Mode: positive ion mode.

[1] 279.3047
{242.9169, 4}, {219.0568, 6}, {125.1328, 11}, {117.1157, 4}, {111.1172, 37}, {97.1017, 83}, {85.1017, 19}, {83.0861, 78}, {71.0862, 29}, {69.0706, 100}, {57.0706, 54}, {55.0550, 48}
Composition C20H39+; not identified further. Retention 6.4 min.
Chance of each structure for C20H40O [M+H-H2O]+: phytol, CC(=CCO)CCCC(C)CCCC(C)CCCC(C)C, p=38%; Isophytol, C=CC(C)(O)CCCC(C)CCCC(C)CCCC(C)C, p=6%; 1-methylcyclononadecan-1-ol, CC1(O)CCCCCCCCCCCCCCCCCC1, p=4%; 2-methylnonadec-10-en-2-ol, CCCCCCCCC=CCCCCCCCC(C)(C)O, p=4%; something else, p=48%
Peak formulas, by exact mass: m/z 55.0550 C4H7+; m/z 57.0706 C4H9+; m/z 69.0706 C5H9+; m/z 71.0862 C5H11+; m/z 83.0861 C6H11+; m/z 85.1017 C6H13+; m/z 97.1017 C7H13+; m/z 111.1172 C8H15+; m/z 125.1328 C9H17+

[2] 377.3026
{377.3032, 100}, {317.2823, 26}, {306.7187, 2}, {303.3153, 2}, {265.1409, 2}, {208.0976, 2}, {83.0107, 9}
Ion C22H42NaO3+, likely [M+Na]+ of C22H42O3; structure open. Retention 6.4 min.
Peak formulas, by exact mass: m/z 83.0107 C2H4NaO2+; m/z 317.2823 C20H38NaO+ (C2H4O2 lost); m/z 377.3032 C22H42NaO3+ precursor

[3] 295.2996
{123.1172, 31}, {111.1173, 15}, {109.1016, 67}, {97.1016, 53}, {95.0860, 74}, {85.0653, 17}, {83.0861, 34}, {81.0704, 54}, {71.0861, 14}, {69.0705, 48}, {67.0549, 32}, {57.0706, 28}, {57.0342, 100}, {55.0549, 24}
Composition C20H39O+; not identified further. Retention 6.4 min.
Peak formulas, by exact mass: m/z 55.0549 C4H7+; m/z 57.0342 C3H5O+; m/z 57.0706 C4H9+; m/z 67.0549 C5H7+; m/z 69.0705 C5H9+; m/z 71.0861 C5H11+; m/z 81.0704 C6H9+; m/z 83.0861 C6H11+; m/z 85.0653 C5H9O+; m/z 95.0860 C7H11+; m/z 97.1016 C7H13+; m/z 109.1016 C8H13+; m/z 111.1173 C8H15+; m/z 123.1172 C9H15+

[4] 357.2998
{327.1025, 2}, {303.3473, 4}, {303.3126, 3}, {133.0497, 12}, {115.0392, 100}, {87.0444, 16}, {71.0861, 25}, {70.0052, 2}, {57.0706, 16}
Ion C21H41O4+, likely [M+H]+ of C21H40O4; structure open. Likely class: Fatty Acyls. Retention 6.5 min.
Chance of each structure for C21H40O4 [M+H]+: bis(2-ethylhexyl) pentanedioate, CCCCC(CC)COC(=O)CCCC(=O)OCC(CC)CCCC, p=14%; bis(2-ethylhexyl) 2-methylbutanedioate, CCCCC(CC)COC(=O)CC(C)C(=O)OCC(CC)CCCC, p=3%; something else, p=83%
Peak formulas, by exact mass: m/z 57.0706 C4H9+; m/z 71.0861 C5H11+; m/z 87.0444 C4H7O2+; m/z 115.0392 C5H7O3+; m/z 133.0497 C5H9O4+

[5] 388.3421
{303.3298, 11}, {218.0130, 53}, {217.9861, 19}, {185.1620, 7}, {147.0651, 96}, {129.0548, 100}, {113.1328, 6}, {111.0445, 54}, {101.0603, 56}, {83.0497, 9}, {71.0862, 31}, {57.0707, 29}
Best structure, with high confidence: Di(2-ethylhexyl) adipate, CCCCC(CC)COC(=O)CCCCC(=O)OCC(CC)CCCC (C22H42O4, [M+NH4]+). Likely class: Fatty Acyls. Retention 6.5 min.
Chance of each structure for C22H42O4 [M+NH4]+: Di(2-ethylhexyl) adipate, CCCCC(CC)COC(=O)CCCCC(=O)OCC(CC)CCCC, p=91%; something else, p=9%
Peak formulas, by exact mass: m/z 57.0707 C4H9+; m/z 71.0862 C5H11+; m/z 83.0497 C5H7O+; m/z 101.0603 C5H9O2+; m/z 111.0445 C6H7O2+; m/z 113.1328 C8H17+; m/z 129.0548 C6H9O3+; m/z 147.0651 C6H11O4+

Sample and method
Listed for the study as a whole: Botrytis cinerea, Bacillus subtilis
Mass spectrometer: Q Exactive HF
Run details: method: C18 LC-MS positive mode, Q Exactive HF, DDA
Study: Botrytis-Bacillus - Interaction
